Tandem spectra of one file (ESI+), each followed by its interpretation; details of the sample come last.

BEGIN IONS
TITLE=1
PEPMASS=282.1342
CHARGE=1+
80.0498 20 C5H6N+
93.0700 13 C7H9+
94.0652 20 C6H8N+
105.0700 23 C8H9+
107.0859 22 C8H11+
119.0860 15 C9H11+
124.0758 19 C7H10NO+
126.0553 17 C6H8NO2+
131.0857 15 C10H11+
132.0809 25 C9H10N+
149.0964 68 C10H13O+
150.0919 16 C9H12NO+
151.0756 80 C9H11O2+
160.0764 30 C10H10NO+
164.0712 15 C9H10NO2+
170.0818 19 C8H12NO3+
176.1076 17 C11H14NO+
178.0867 136 C10H12NO2+
191.1067 55 C12H15O2+ loss of C2H5NO3
194.1179 94 C11H16NO2+ loss of C3H4O3
206.0808 19 C11H12NO3+ loss of C3H8O2
218.0828 20
218.1181 32 C13H16NO2+ loss of CH2O2 + H2O
222.1124 32 C12H16NO3+ loss of C2H4O2
222.1494 15
224.0925 121 C11H14NO4+ loss of C3H6O
236.0932 23
236.1286 249 C13H18NO3+ loss of CH2O2
237.1247 16
240.1235 52 C12H18NO4+ loss of C2H2O
246.1337 24
264.0876 49
264.1242 60 C14H18NO4+ loss of H2O
264.1656 27
265.1197 22
282.1346 999 C14H20NO5+ precursor
END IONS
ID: Ion C14H20NO5+, likely [M+H]+ of C14H19NO5; structure open. Likely class: Carboxylic acids and derivatives. tR 1.9 min.
Chance of each structure for C14H19NO5 [M+H]+: CC(=O)C=CC=C(C)C1CNC(C(=O)O)C1CC(=O)O (in silico) 22%; something else 78%

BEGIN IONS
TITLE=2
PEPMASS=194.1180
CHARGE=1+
91.0544 47 C7H7+
102.0552 7 C4H8NO2+ loss of C7H8
107.0493 8 C7H7O+ loss of C4H9NO
120.0811 8 C8H10N+ loss of C3H6O2
121.0889 46 C8H11N+•
134.0962 9 C9H12N+ loss of C2H4O2
135.0443 55 C8H7O2+ loss of C3H9N
138.0551 8 C7H8NO2+ loss of C4H8
138.0665 6
147.1171 25
148.0397 5
148.0758 20 C9H10NO+ loss of C2H6O
148.1122 35 C10H14N+ loss of CH2O2
152.0709 8 C8H10NO2+ loss of C3H6
162.0552 6
162.0916 17 C10H12NO+ loss of CH4O
166.0503 5
166.0866 35 C9H12NO2+ loss of C2H4
170.9736 10
176.0344 9
176.0708 49
176.1073 87 C11H14NO+ loss of H2O
194.1181 999 C11H16NO2+ precursor
END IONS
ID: Composition C11H16NO2+; not identified further. tR 1.9 min.

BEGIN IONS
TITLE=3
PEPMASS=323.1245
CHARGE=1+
99.0441 25 C5H7O2+
105.0701 28 C8H9+
107.0860 23 C8H11+
109.0651 24 C7H9O+
111.0445 24 C6H7O2+
122.0602 28 C7H8NO+
124.0760 23 C7H10NO+
131.0860 30 C10H11+
136.0761 26 C8H10NO+
138.0554 44 C7H8NO2+
145.1017 34 C11H13+
168.0660 25 C8H10NO3+
177.0912 25 C11H13O2+
190.0870 27 C11H12NO2+
216.1029 24 C13H14NO2+
232.0974 26 C13H14NO3+ loss of C2H5NO3
233.1300 23
234.1130 27 C13H16NO3+ loss of C2H3NO3
243.1143 30
243.1399 25
259.1098 48
260.0922 36 C14H14NO4+ loss of CH5NO2
261.1281 63
261.1463 70
262.1076 23 C14H16NO4+ loss of CH3NO2
263.1039 38 C13H15N2O4+ loss of C2H4O2
277.0822 27 C13H13N2O5+ loss of C2H6O
277.1187 118 C14H17N2O4+ loss of CH2O2
278.1047 31
279.1350 32 C14H19N2O4+ loss of CO2
287.1033 85 C15H15N2O4+ loss of 2 H2O
305.0775 37
305.1139 290 C15H17N2O5+ loss of H2O
305.1503 83
306.0983 59 C15H16NO6+ loss of NH3
323.1250 999 C15H19N2O6+ precursor
END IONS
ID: Composition C15H19N2O6+; not identified further. tR 1.9 min.

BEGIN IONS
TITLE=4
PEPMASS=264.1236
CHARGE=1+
83.0494 7 C5H7O+
84.0447 8 C4H6NO+
95.0495 9 C6H7O+
96.0445 10 C5H6NO+
113.0602 9 C6H9O2+
124.0761 10 C7H10NO+
126.0554 16 C6H8NO2+
136.0760 7 C8H10NO+
140.0709 10 C7H10NO2+
141.0549 7 C7H9O3+
144.0659 11 C6H10NO3+
150.1283 7 C10H16N+
160.1120 18 C11H14N+
169.0502 7 C8H9O4+ loss of C6H9N
172.0761 9 C11H10NO+ loss of C3H8O3
176.1067 7 C11H14NO+ loss of C3H4O3
178.0867 22 C10H12NO2+ loss of C4H6O2
183.0657 8 C9H11O4+ loss of C5H7N
190.0866 12 C11H12NO2+ loss of C3H6O2
196.0968 33 C10H14NO3+ loss of C4H4O
200.1073 10 C13H14NO+ loss of CH2O2 + H2O
202.1236 9 C13H16NO+ loss of CH2O3
204.1010 14
214.1084 8 C10H16NO4+ loss of C4H2
218.0818 11 C12H12NO3+ loss of C2H6O
218.1179 56 C13H16NO2+ loss of CH2O2
219.1131 9
220.1329 22 C13H18NO2+ loss of CO2
222.1132 11 C12H16NO3+ loss of C2H2O
228.1028 16 C14H14NO2+ loss of 2 H2O
236.1289 13 C13H18NO3+ loss of CO
246.0782 9
246.1127 144 C14H16NO3+ loss of H2O
246.1515 21
247.1033 9
264.1241 999 C14H18NO4+ precursor
END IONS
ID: Composition C14H18NO4+; not identified further. tR 1.9 min.

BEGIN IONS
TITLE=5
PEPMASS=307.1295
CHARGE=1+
83.0495 13 C5H7O+
85.0287 15 C4H5O2+
95.0492 16 C6H7O+
95.0858 12 C7H11+
99.0442 15 C5H7O2+
105.0700 13 C8H9+
111.0445 14 C6H7O2+
122.0602 19 C7H8NO+
124.0761 17 C7H10NO+
137.0601 14 C8H9O2+
151.0756 14 C9H11O2+
161.0597 18 C10H9O2+
161.0964 18 C11H13O+
165.0554 13 C9H9O3+
175.0881 25
186.0761 13 C8H12NO4+
193.0866 12 C11H13O3+
201.1040 16
217.0988 14
229.0983 18 C13H13N2O2+ loss of C2H6O3
243.1126 23 C14H15N2O2+ loss of CH2O2 + H2O
244.0961 16
245.1293 63 C14H17N2O2+ loss of CH2O3
246.1135 14 C14H16NO3+ loss of CH3NO2
261.0879 17 C13H13N2O4+ loss of C2H6O
261.1235 69 C14H17N2O3+ loss of CH2O2
262.1091 15
263.1398 43 C14H19N2O3+ loss of CO2
271.1073 29 C15H15N2O3+ loss of 2 H2O
272.0909 13
279.1360 12
289.0825 40
289.1190 239 C15H17N2O4+ loss of H2O
289.1549 31
290.1034 30 C15H16NO5+ loss of NH3
307.1304 999 C15H19N2O5+ precursor
END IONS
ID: Composition C15H19N2O5+; not identified further. tR 2.0 min.

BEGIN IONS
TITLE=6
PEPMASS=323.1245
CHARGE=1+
83.0495 19 C5H7O+
85.0288 22 C4H5O2+
93.0701 27 C7H9+
109.0652 21 C7H9O+
110.0601 20 C6H8NO+
111.0444 19 C6H7O2+
122.0604 28 C7H8NO+
123.0804 19 C8H11O+
138.0551 40 C7H8NO2+
139.0590 43
163.0758 21 C10H11O2+
168.0659 28 C8H10NO3+
187.0781 19
216.1026 23 C13H14NO2+
217.1350 20
232.0983 24
233.1302 37
234.1133 24 C13H16NO3+ loss of C2H3NO3
243.1133 30 C14H15N2O2+ loss of CH4O4
244.0987 20
245.0924 21 C13H13N2O3+ loss of C2H6O3
259.1075 47 C14H15N2O3+ loss of CH2O2 + H2O
260.0928 26 C14H14NO4+ loss of CH5NO2
261.1241 97 C14H17N2O3+ loss of CH2O3
261.1498 47
262.1073 23 C14H16NO4+ loss of CH3NO2
263.1034 34 C13H15N2O4+ loss of C2H4O2
277.1191 102 C14H17N2O4+ loss of CH2O2
278.1036 31 C14H16NO5+ loss of CH3NO
279.1348 31 C14H19N2O4+ loss of CO2
287.1030 95 C15H15N2O4+ loss of 2 H2O
291.0991 19
305.1138 313 C15H17N2O5+ loss of H2O
305.1503 77
306.0981 58 C15H16NO6+ loss of NH3
323.1249 999 C15H19N2O6+ precursor
END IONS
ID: Composition C15H19N2O6+; not identified further. tR 2.0 min.

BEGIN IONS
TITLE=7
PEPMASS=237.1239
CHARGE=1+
79.0547 23 C6H7+
81.0702 33 C6H9+
83.0858 273 C6H11+
85.0287 87 C4H5O2+
87.0443 46 C4H7O2+
91.0543 31 C7H7+
93.0701 50 C7H9+
95.0494 73 C6H7O+
95.0858 41 C7H11+
99.0444 29 C5H7O2+
107.0857 24 C8H11+
109.0591 193
109.0653 94 C7H9O+
109.1013 72 C8H13+
111.0807 464 C7H11O+
120.0810 162 C8H10N+
123.0803 37 C8H11O+
125.0973 39 C8H13O+
137.0600 96 C8H9O2+
138.1023 30
140.0705 25 C7H10NO2+ loss of C5H7NO
141.0912 96 C8H13O2+ loss of C4H4N2O
147.0920 28 C9H11N2+ loss of C3H6O3
151.1119 30 C10H15O+ loss of C2H2N2O2
169.0864 97 C9H13O3+ loss of C3H4N2
175.1226 30 C11H15N2+ loss of CH2O3
177.1045 29
191.1200 39
192.1024 24 C11H14NO2+ loss of CH3NO
193.0973 37 C10H13N2O2+ loss of C2H4O
205.0973 28 C11H13N2O2+ loss of CH4O
219.0806 93
219.1129 255 C12H15N2O2+ loss of H2O
219.1505 29
220.0962 36 C12H14NO3+ loss of NH3
237.1240 999 C12H17N2O3+ precursor
END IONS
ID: Composition C12H17N2O3+; not identified further. tR 2.0 min.

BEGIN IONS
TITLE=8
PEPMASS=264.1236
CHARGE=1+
84.0448 9 C4H6NO+
95.0493 10 C6H7O+
110.0603 7 C6H8NO+
124.0759 7 C7H10NO+
126.0555 8 C6H8NO2+
140.0708 11 C7H10NO2+
150.1278 7 C10H16N+
160.1123 27 C11H14N+
164.0709 7 C9H10NO2+
172.0763 7 C11H10NO+ loss of C3H8O3
174.0915 8 C11H12NO+ loss of C3H6O3
174.1283 7 C12H16N+ loss of C2H2O4
176.0708 7 C10H10NO2+ loss of C4H8O2
176.1075 7 C11H14NO+ loss of C3H4O3
178.0870 10 C10H12NO2+ loss of C4H6O2
180.1388 9 C11H18NO+ loss of C3O3
181.1463 7
190.0865 16 C11H12NO2+ loss of C3H6O2
196.0968 36 C10H14NO3+ loss of C4H4O
200.1077 10 C13H14NO+ loss of CH2O2 + H2O
202.1233 8 C13H16NO+ loss of CH2O3
203.0937 8
204.1021 20 C12H14NO2+ loss of C2H4O2
218.0823 9 C12H12NO3+ loss of C2H6O
218.1180 49 C13H16NO2+ loss of CH2O2
220.1345 13 C13H18NO2+ loss of CO2
222.1134 8 C12H16NO3+ loss of C2H2O
228.1020 13 C14H14NO2+ loss of 2 H2O
232.0976 7 C13H14NO3+ loss of CH4O
232.1182 7
236.1287 8 C13H18NO3+ loss of CO
246.0736 13
246.1127 164 C14H16NO3+ loss of H2O
246.1511 15
247.1028 8
264.1241 999 C14H18NO4+ precursor
END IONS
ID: Composition C14H18NO4+; not identified further. tR 2.0 min.

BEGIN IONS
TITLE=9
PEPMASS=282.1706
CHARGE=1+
80.0498 28 C5H6N+
93.0700 22 C7H9+
94.0653 29 C6H8N+
105.0701 47 C8H9+
107.0857 40 C8H11+
109.0651 20 C7H9O+
111.0806 26 C7H11O+
126.0552 20
131.0858 33 C10H11+
132.0809 38 C9H10N+
133.0651 21 C9H9O+
149.0965 133 C10H13O+
151.0758 162 C9H11O2+
160.0761 50
164.0708 20
172.0607 30 C7H10NO4+
176.1074 44 C11H14NO+
178.0867 229 C10H12NO2+
191.1069 104 C12H15O2+ loss of C3H9NO2
194.1180 170 C11H16NO2+ loss of C4H8O2
206.0812 32
209.1175 26 C12H17O3+ loss of C3H7NO
218.0829 22
218.1181 45 C13H16NO2+ loss of C2H8O2
222.1126 52 C12H16NO3+ loss of C3H8O
222.1479 22
224.0924 242 C11H14NO4+ loss of C4H10
236.0947 22
236.1287 493 C13H18NO3+ loss of C2H6O
240.1237 100 C12H18NO4+ loss of C3H6
246.1332 28
264.0877 41
264.1241 66
264.1611 26
265.1195 21
282.1703 999 C15H24NO4+ precursor
END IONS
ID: Composition C15H24NO4+; not identified further. tR 2.1 min.

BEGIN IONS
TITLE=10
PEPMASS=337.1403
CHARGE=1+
83.0496 20 C5H7O+
95.0494 27 C6H7O+
99.0444 22 C5H7O2+
109.0653 22 C7H9O+
110.0602 19 C6H8NO+
111.0446 21 C6H7O2+
123.0805 17 C8H11O+
124.0761 22 C7H10NO+
135.0808 21 C9H11O+
145.1016 18 C11H13+
149.0970 17 C10H13O+
152.0712 19 C8H10NO2+
159.0808 19 C11H11O+
173.0966 24 C12H13O+
175.0761 19 C11H11O2+
185.0968 24 C13H13O+
201.0912 17 C13H13O2+
203.1079 19 C13H15O2+
205.0987 22
261.1241 32 C14H17N2O3+ loss of C2H4O3
273.0863 17
273.1221 43 C12H19NO6+•
274.1068 23
275.1396 58 C15H19N2O3+ loss of CH2O3
277.1190 46 C14H17N2O4+ loss of C2H4O2
287.1036 18 C15H15N2O4+ loss of CH6O2
291.0975 60 C14H15N2O5+ loss of C2H6O
291.1350 69 C15H19N2O4+ loss of CH2O2
293.1514 28
301.1195 82 C16H17N2O4+ loss of 2 H2O
305.1142 34 C15H17N2O5+ loss of CH4O
319.0928 92
319.1299 330 C16H19N2O5+ loss of H2O
319.1657 27
320.1174 45
337.1413 999 C16H21N2O6+ precursor
END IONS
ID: Ion C16H21N2O6+, likely [M+H]+ of C16H20N2O6; structure open. tR 2.1 min.

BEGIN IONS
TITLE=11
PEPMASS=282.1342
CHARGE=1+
88.0760 15 C4H10NO+
94.0655 22 C6H8N+
105.0700 23 C8H9+
107.0858 20 C8H11+
111.0808 19 C7H11O+
124.0760 14 C7H10NO+
126.0554 15 C6H8NO2+
131.0859 23 C10H11+
132.0809 22 C9H10N+
149.0966 80 C10H13O+
151.0758 84 C9H11O2+
152.0708 16 C8H10NO2+
160.0761 31 C10H10NO+
176.1067 29 C11H14NO+
178.0866 130 C10H12NO2+
190.1224 17 C12H16NO+ loss of C2H4O4
191.1067 56 C12H15O2+ loss of C2H5NO3
194.1179 98 C11H16NO2+ loss of C3H4O3
206.0820 17 C11H12NO3+ loss of C3H8O2
218.0816 21 C12H12NO3+ loss of C2H8O2
218.1173 34 C13H16NO2+ loss of CH2O2 + H2O
222.1126 38 C12H16NO3+ loss of C2H4O2
222.1481 28
224.0923 144 C11H14NO4+ loss of C3H6O
236.0930 25 C12H14NO4+ loss of C2H6O
236.1287 249 C13H18NO3+ loss of CH2O2
236.1624 17
237.1241 17
240.1237 57 C12H18NO4+ loss of C2H2O
246.0771 16
246.1331 37
264.0876 51
264.1239 63 C14H18NO4+ loss of H2O
264.1611 33
265.1194 21
282.1347 999 C14H20NO5+ precursor
END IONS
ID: Ion C14H20NO5+, likely [M+H]+ of C14H19NO5; structure open. Likely class: Carboxylic acids and derivatives. tR 2.1 min.
Chance of each structure for C14H19NO5 [M+H]+: CC(=O)C=CC=C(C)C1CNC(C(=O)O)C1CC(=O)O (in silico) 22%; something else 78%

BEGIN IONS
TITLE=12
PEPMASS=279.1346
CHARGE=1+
91.0544 13 C7H7+
93.0701 17 C7H9+
95.0494 33 C6H7O+
105.0701 18 C8H9+
107.0856 16 C8H11+
109.0651 32 C7H9O+
116.0709 29 C5H10NO2+
120.0814 16 C8H10N+
123.0805 24 C8H11O+
127.0757 24 C7H11O2+
132.0659 14 C5H10NO3+
135.0808 15 C9H11O+
136.0758 36 C8H10NO+
137.0603 24 C8H9O2+
145.1012 13 C11H13+
146.0603 33 C9H8NO+
149.0237 95 C8H5O3+
151.0758 45 C9H11O2+
152.0713 19 C8H10NO2+
162.0917 13 C10H12NO+
169.0863 24 C9H13O3+
193.0858 14 C11H13O3+ loss of C3H6N2O
211.0977 16 C11H15O4+ loss of C3H4N2
215.1403 19
217.0982 19 C12H13N2O2+ loss of C2H6O2
217.1348 23 C13H17N2O+ loss of CH2O3
219.1150 21
233.0924 13 C12H13N2O3+ loss of C2H6O
233.1309 43
234.1134 14 C13H16NO3+ loss of CH3NO
235.1444 26 C13H19N2O2+ loss of CO2
243.1130 29 C14H15N2O2+ loss of 2 H2O
261.0883 45
261.1242 160 C14H17N2O3+ loss of H2O
262.1084 29 C14H16NO4+ loss of NH3
279.1358 999 C14H19N2O4+ precursor
END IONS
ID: Composition C14H19N2O4+; not identified further. tR 2.1 min.

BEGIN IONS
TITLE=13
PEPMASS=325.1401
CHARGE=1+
95.0494 29 C6H7O+
109.0650 23 C7H9O+
110.0602 30 C6H8NO+
111.0443 25 C6H7O2+
123.0805 24 C8H11O+
124.0760 27 C7H10NO+
145.1016 25 C11H13+
161.0963 24 C11H13O+
173.0965 25 C12H13O+
187.0762 22 C12H11O2+
201.0912 22 C13H13O2+
209.1170 34 C12H17O3+
218.0817 39 C12H12NO3+
218.1187 26 C13H16NO2+
220.0971 37 C12H14NO3+
237.1137 26
247.1110 34
261.0813 31
261.1236 56 C14H17N2O3+ loss of CH2O2 + H2O
262.1086 49 C14H16NO4+ loss of CH5NO2
263.1035 25 C13H15N2O4+ loss of C2H6O2
263.1392 28 C14H19N2O3+ loss of CH2O3
265.1180 35 C13H17N2O4+ loss of C2H4O2
275.1035 40 C14H15N2O4+ loss of CH6O2
279.0964 32
279.1341 93 C14H19N2O4+ loss of CH2O2
280.1190 35 C14H18NO5+ loss of CH3NO
289.0813 40
289.1182 126 C15H17N2O4+ loss of 2 H2O
290.1031 49 C15H16NO5+ loss of H2O + NH3
293.1130 37 C14H17N2O5+ loss of CH4O
307.0928 97
307.1298 418 C15H19N2O5+ loss of H2O
307.1665 26
308.1146 85
325.1411 999 C15H21N2O6+ precursor
END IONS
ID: Composition C15H21N2O6+; not identified further. tR 2.1 min.

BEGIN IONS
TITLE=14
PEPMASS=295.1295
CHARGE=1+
93.0703 23 C7H9+
99.0443 21 C5H7O2+
105.0702 29 C8H9+
107.0858 21 C8H11+
109.0651 30 C7H9O+
110.0606 21 C6H8NO+
119.0860 23 C9H11+
137.0955 33 C9H13O+
138.0919 36 C8H12NO+
140.0706 21 C7H10NO2+
161.0959 32 C11H13O+
167.0707 22 C9H11O3+
188.1077 25 C12H14NO+
189.0912 22 C12H13O2+
203.0702 21 C12H11O3+ loss of C2H8N2O2
205.0981 21 C11H13N2O2+ loss of C3H6O3
207.1136 25 C11H15N2O2+ loss of C3H4O3
217.0983 21 C12H13N2O2+ loss of C2H6O3
231.1168 55
232.0983 35
233.0928 23 C12H13N2O3+ loss of C2H6O2
233.1299 62
235.1089 26 C12H15N2O3+ loss of C2H4O2
236.0927 21 C12H14NO4+ loss of C2H5NO
249.0883 23 C12H13N2O4+ loss of C2H6O
249.1252 62
250.1067 33
251.1044 21
251.1386 37 C13H19N2O3+ loss of CO2
259.1079 54 C14H15N2O3+ loss of 2 H2O
263.1035 59 C13H15N2O4+ loss of CH4O
277.0826 48
277.1188 321 C14H17N2O4+ loss of H2O
277.1537 41
278.1033 66 C14H16NO5+ loss of NH3
295.1303 999 C14H19N2O5+ precursor
END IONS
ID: Composition C14H19N2O5+; not identified further. tR 2.1 min.

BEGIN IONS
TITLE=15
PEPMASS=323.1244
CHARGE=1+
85.0288 30 C4H5O2+
95.0495 39 C6H7O+
105.0701 28 C8H9+
110.0603 37 C6H8NO+
135.0810 31 C9H11O+
136.0763 30 C8H10NO+
137.0604 31 C8H9O2+
138.0552 48 C7H8NO2+
159.0806 32 C11H11O+
163.0758 33 C10H11O2+
173.0966 35 C12H13O+
188.1080 40 C12H14NO+
189.0914 35 C12H13O2+
216.1033 34
232.0965 29 C13H14NO3+ loss of C2H5NO3
233.1292 32 C13H17N2O2+ loss of C2H2O4
259.1079 68 C14H15N2O3+ loss of CH2O2 + H2O
260.0930 44 C14H14NO4+ loss of CH5NO2
261.1252 71
262.1089 31
263.1020 54
273.0878 33 C14H13N2O4+ loss of CH6O2
277.1181 129 C14H17N2O4+ loss of CH2O2
277.1539 30
278.1036 37 C14H16NO5+ loss of CH3NO
279.1348 53 C14H19N2O4+ loss of CO2
287.1022 111 C15H15N2O4+ loss of 2 H2O
288.0888 32
291.0981 66 C14H15N2O5+ loss of CH4O
291.1356 33
305.0757 51
305.1139 323 C15H17N2O5+ loss of H2O
305.1508 163
306.0984 75 C15H16NO6+ loss of NH3
306.1388 32
323.1248 999 C15H19N2O6+ precursor
END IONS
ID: Composition C15H19N2O6+; not identified further. tR 2.1 min.

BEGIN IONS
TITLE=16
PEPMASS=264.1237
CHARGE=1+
95.0494 8 C6H7O+
112.0760 9 C6H10NO+
124.0760 8 C7H10NO+
126.0553 12 C6H8NO2+
150.1281 12 C10H16N+
152.0709 6
160.1125 26 C11H14N+
162.0920 7 C10H12NO+
176.0712 8 C10H10NO2+ loss of C4H8O2
176.1074 8 C11H14NO+ loss of C3H4O3
178.0870 8 C10H12NO2+ loss of C4H6O2
182.0815 7
183.0662 6
186.0922 6
190.0867 9 C11H12NO2+ loss of C3H6O2
196.0957 16
200.1073 14 C13H14NO+ loss of CH2O2 + H2O
202.1230 8 C13H16NO+ loss of CH2O3
203.0951 15
204.1003 17
204.1388 8
214.1073 7
218.0821 10 C12H12NO3+ loss of C2H6O
218.1177 66 C13H16NO2+ loss of CH2O2
218.1543 6
219.1131 8
220.1343 18 C13H18NO2+ loss of CO2
222.1121 13 C12H16NO3+ loss of C2H2O
228.1029 17 C14H14NO2+ loss of 2 H2O
232.0975 8 C13H14NO3+ loss of CH4O
232.1186 6
246.0756 9
246.1125 177 C14H16NO3+ loss of H2O
246.1508 16
247.1125 7
264.1241 999 C14H18NO4+ precursor
END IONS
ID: Composition C14H18NO4+; not identified further. tR 2.1 min.

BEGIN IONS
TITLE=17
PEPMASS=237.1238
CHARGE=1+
79.0545 24 C6H7+
81.0704 32 C6H9+
83.0858 97 C6H11+
85.0287 131 C4H5O2+
87.0443 65 C4H7O2+
91.0545 39 C7H7+
93.0700 62 C7H9+
95.0495 52 C6H7O+
95.0857 58 C7H11+
105.0700 24 C8H9+
107.0857 28 C8H11+
109.0590 94
109.0652 115 C7H9O+
111.0807 161 C7H11O+
122.0605 23 C7H8NO+
123.0805 42 C8H11O+
125.0968 55 C8H13O+
136.0758 23 C8H10NO+
137.0600 88 C8H9O2+
140.0709 40 C7H10NO2+ loss of C5H7NO
141.0912 96 C8H13O2+ loss of C4H4N2O
169.0864 84 C9H13O3+ loss of C3H4N2
175.1227 29 C11H15N2+ loss of CH2O3
177.1046 32
191.0847 23
191.1200 46
192.1028 26 C11H14NO2+ loss of CH3NO
193.0972 43 C10H13N2O2+ loss of C2H4O
201.1033 53 C12H13N2O+ loss of 2 H2O
205.0980 31 C11H13N2O2+ loss of CH4O
209.1292 28 C11H17N2O2+ loss of CO
219.0812 85
219.1135 257 C12H15N2O2+ loss of H2O
219.1470 43
220.0971 49 C12H14NO3+ loss of NH3
237.1241 999 C12H17N2O3+ precursor
END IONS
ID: Ion C12H17N2O3+, likely [M+H]+ of C12H16N2O3; structure open. tR 2.2 min.
Chance of each structure for C12H16N2O3 [M+H]+: Cyclobarbital, CCC1(C2=CCCCC2)C(=O)NC(=O)NC1=O 6%; Hexobarbital, CN1C(=O)NC(=O)C(C)(C2=CCCCC2)C1=O 4%; something else 90%

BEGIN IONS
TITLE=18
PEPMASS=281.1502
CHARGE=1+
93.0703 11 C7H9+
95.0494 12 C6H7O+
99.0443 9 C5H7O2+
105.0702 9 C8H9+
107.0860 12 C8H11+
109.0651 8 C7H9O+
121.0648 9 C8H9O+
123.0802 15 C8H11O+
124.0758 8
131.0859 10 C10H11+
135.0807 12 C9H11O+
136.0621 35
136.0758 15 C8H10NO+
153.0914 11 C9H13O2+
162.0416 38
190.0865 8 C11H12NO2+ loss of C3H9NO2
192.1020 10 C11H14NO2+ loss of C3H7NO2
193.1342 22 C11H17N2O+ loss of C3H4O3
207.1137 18 C11H15N2O2+ loss of C3H6O2
218.0814 14 C12H12NO3+ loss of C2H9NO
219.1138 15 C12H15N2O2+ loss of C2H6O2
219.1500 11 C13H19N2O+ loss of CH2O3
220.0977 8 C12H14NO3+ loss of C2H7NO
221.0949 14
221.1293 10 C12H17N2O2+ loss of C2H4O2
235.1108 23
235.1454 12 C13H19N2O2+ loss of CH2O2
236.0920 8
237.1232 20 C12H17N2O3+ loss of C2H4O
245.1293 189 C14H17N2O2+ loss of 2 H2O
249.0878 8
263.1039 59
263.1399 208 C14H19N2O3+ loss of H2O
264.0868 14
264.1229 16 C14H18NO4+ loss of NH3
281.1509 999 C14H21N2O4+ precursor
END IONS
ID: Composition C14H21N2O4+; not identified further. tR 2.2 min.
Chance of each structure for C14H20N2O4 [M+H]+: NCCCC(NC(Cc1ccccc1)C(=O)O)C(=O)O 15%; 2,5-bis(propylamino)terephthalic acid, CCCNc1cc(C(=O)O)c(NCCC)cc1C(=O)O 9%; something else 76%

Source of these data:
Source given for the study: environmental samples
Instrument: Q Exactive
Preparation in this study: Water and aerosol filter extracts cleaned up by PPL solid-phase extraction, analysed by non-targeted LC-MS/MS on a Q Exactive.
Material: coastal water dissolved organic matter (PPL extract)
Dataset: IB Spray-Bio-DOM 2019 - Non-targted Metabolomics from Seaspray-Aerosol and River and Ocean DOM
